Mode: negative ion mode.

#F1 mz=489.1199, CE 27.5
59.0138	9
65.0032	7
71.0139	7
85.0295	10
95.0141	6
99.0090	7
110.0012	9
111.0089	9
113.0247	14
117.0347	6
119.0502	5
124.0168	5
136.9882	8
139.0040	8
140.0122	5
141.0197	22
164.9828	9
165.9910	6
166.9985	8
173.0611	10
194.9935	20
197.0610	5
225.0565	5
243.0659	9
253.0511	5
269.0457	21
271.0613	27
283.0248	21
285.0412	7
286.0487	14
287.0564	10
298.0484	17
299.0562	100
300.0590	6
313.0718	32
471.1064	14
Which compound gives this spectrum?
Tentative composition C27H21O9-.
Peaks:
m/z 313.0718 C17H13O6-
m/z 299.0562 C16H11O6-
m/z 298.0484 C16H10O6-•
m/z 287.0564 C15H11O6-
m/z 286.0487 C15H10O6-•
m/z 285.0412 C15H9O6-
m/z 271.0613 C15H11O5-
m/z 269.0457 C15H9O5-
m/z 253.0511 C15H9O4-
m/z 243.0659 C14H11O4-
m/z 225.0565 C14H9O3-
m/z 197.0610 C13H9O2-
m/z 173.0611 C11H9O2-
m/z 141.0197 C6H5O4-
m/z 119.0502 C8H7O-
m/z 117.0347 C8H5O-
m/z 113.0247 C5H5O3-
m/z 111.0089 C5H3O3-
m/z 99.0090 C4H3O3-
m/z 95.0141 C5H3O2-
m/z 85.0295 C4H5O2-
m/z 71.0139 C3H3O2-
m/z 65.0032 C4HO-
m/z 59.0138 C2H3O2-

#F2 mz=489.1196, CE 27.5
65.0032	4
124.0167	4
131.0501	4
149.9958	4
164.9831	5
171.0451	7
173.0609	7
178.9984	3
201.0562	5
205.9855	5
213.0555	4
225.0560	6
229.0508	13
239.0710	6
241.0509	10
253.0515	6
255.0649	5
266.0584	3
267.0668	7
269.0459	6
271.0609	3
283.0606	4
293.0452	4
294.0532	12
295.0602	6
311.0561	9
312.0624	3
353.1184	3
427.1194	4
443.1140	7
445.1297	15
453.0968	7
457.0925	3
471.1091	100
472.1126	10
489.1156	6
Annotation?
The ion is C27H21O9-.
Peaks:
m/z 489.1156 precursor
m/z 471.1091 C27H19O8- (loss of H2O)
m/z 445.1297 C26H21O7- (loss of CO2)
m/z 443.1140 C26H19O7- (loss of CH2O2)
m/z 311.0561 C17H11O6-
m/z 294.0532 C17H10O5-•
m/z 293.0452 C17H9O5-
m/z 269.0459 C15H9O5-
m/z 267.0668 C16H11O4-
m/z 253.0515 C15H9O4-
m/z 241.0509 C14H9O4-
m/z 239.0710 C15H11O3-
m/z 229.0508 C13H9O4-
m/z 225.0560 C14H9O3-
m/z 213.0555 C13H9O3-
m/z 201.0562 C12H9O3-
m/z 173.0609 C11H9O2-
m/z 171.0451 C11H7O2-
m/z 65.0032 C4HO-

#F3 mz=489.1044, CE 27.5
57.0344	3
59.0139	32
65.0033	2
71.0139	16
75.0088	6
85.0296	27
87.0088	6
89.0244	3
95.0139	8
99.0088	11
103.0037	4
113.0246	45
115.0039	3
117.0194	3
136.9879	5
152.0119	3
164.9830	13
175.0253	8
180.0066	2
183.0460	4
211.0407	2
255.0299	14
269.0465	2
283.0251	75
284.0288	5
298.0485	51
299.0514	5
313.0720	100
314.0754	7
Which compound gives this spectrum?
Ion C23H21O12-, likely [M-H]- of C23H22O12; structure open. Likely class: Flavonoids.
Peaks:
m/z 313.0720 C17H13O6-
m/z 298.0485 C16H10O6-•
m/z 175.0253 C6H7O6-
m/z 113.0246 C5H5O3-
m/z 99.0088 C4H3O3-
m/z 95.0139 C5H3O2-
m/z 87.0088 C3H3O3-
m/z 85.0296 C4H5O2-
m/z 75.0088 C2H3O3-
m/z 71.0139 C3H3O2-
m/z 59.0139 C2H3O2-

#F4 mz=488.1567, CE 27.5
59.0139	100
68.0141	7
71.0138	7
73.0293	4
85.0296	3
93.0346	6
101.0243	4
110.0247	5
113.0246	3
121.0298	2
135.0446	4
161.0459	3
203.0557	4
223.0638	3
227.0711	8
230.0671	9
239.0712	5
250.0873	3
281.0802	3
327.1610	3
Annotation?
Tentative composition C24H26NO10-.
Peaks:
m/z 239.0712 C15H11O3-
m/z 230.0671 C9H12NO6-
m/z 227.0711 C14H11O3-
m/z 110.0247 C5H4NO2-
m/z 93.0346 C6H5O-
m/z 73.0293 C3H5O2-
m/z 71.0138 C3H3O2-
m/z 68.0141 C3H2NO-
m/z 59.0139 C2H3O2-

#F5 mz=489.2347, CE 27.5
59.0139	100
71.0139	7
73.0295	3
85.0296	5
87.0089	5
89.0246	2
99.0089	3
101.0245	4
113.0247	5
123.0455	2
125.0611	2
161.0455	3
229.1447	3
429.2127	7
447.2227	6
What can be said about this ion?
The ion is C23H37O11-.
Peaks:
m/z 447.2227 C21H35O10- (loss of C2H2O)
m/z 429.2127 C21H33O9- (loss of C2H4O2)
m/z 113.0247 C5H5O3-
m/z 87.0089 C3H3O3-
m/z 85.0296 C4H5O2-
m/z 71.0139 C3H3O2-
m/z 59.0139 C2H3O2-

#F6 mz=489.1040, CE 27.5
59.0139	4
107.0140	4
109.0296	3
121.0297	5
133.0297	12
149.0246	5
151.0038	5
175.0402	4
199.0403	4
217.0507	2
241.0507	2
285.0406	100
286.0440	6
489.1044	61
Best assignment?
Ion C23H21O12-, likely [M-H]- of C23H22O12; structure open.
Peaks:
m/z 489.1044 precursor
m/z 285.0406 C15H9O6-
m/z 199.0403 C12H7O3-
m/z 149.0246 C8H5O3-
m/z 133.0297 C8H5O2-
m/z 121.0297 C7H5O2-
m/z 59.0139 C2H3O2-

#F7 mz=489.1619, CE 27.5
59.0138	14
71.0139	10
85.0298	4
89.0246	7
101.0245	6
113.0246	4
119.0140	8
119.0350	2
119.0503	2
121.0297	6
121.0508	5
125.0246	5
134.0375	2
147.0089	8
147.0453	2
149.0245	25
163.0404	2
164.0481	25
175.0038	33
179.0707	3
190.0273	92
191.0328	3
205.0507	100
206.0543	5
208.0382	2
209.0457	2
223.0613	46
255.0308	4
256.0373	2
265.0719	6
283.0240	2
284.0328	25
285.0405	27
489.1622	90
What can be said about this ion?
Ion C21H29O13-, likely [M-H]- of C21H30O13; structure open. Likely class: Fatty Acyls.
Peaks:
m/z 489.1622 precursor
m/z 265.0719 C13H13O6-
m/z 223.0613 C11H11O5-
m/z 205.0507 C11H9O4-
m/z 190.0273 C10H6O4-•
m/z 164.0481 C9H8O3-•
m/z 149.0245 C8H5O3-
m/z 125.0246 C6H5O3-
m/z 121.0508 C4H9O4-
m/z 121.0297 C7H5O2-
m/z 113.0246 C5H5O3-
m/z 101.0245 C4H5O3-
m/z 89.0246 C3H5O3-
m/z 71.0139 C3H3O2-
m/z 59.0138 C2H3O2-
Ranked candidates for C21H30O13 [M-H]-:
COc1cc(C=CC(=O)OCC2OC(OCC(O)C(O)CO)C(O)C(O)C2O)cc(OC)c1O (in silico) 21%
other 79%

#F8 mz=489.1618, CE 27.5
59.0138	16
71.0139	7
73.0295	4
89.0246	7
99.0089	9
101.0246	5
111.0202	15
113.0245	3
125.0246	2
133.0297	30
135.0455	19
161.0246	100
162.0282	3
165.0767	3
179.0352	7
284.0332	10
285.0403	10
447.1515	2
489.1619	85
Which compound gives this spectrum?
Ion C21H29O13-, likely [M-H]- of C21H30O13; structure open.
Peaks:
m/z 489.1619 precursor
m/z 179.0352 C9H7O4-
m/z 161.0246 C9H5O3-
m/z 135.0455 C8H7O2-
m/z 133.0297 C8H5O2-
m/z 101.0246 C4H5O3-
m/z 99.0089 C4H3O3-
m/z 89.0246 C3H5O3-
m/z 71.0139 C3H3O2-
m/z 59.0138 C2H3O2-
Ranked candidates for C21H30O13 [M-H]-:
CC(O)C(O)C(O)C(O)COC1OC(COC(=O)C=Cc2ccc(O)c(O)c2)C(O)C(O)C1O 30%
other 70%

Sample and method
Study organism: Scutellaria barbata
MS platform: Q Exactive
Study: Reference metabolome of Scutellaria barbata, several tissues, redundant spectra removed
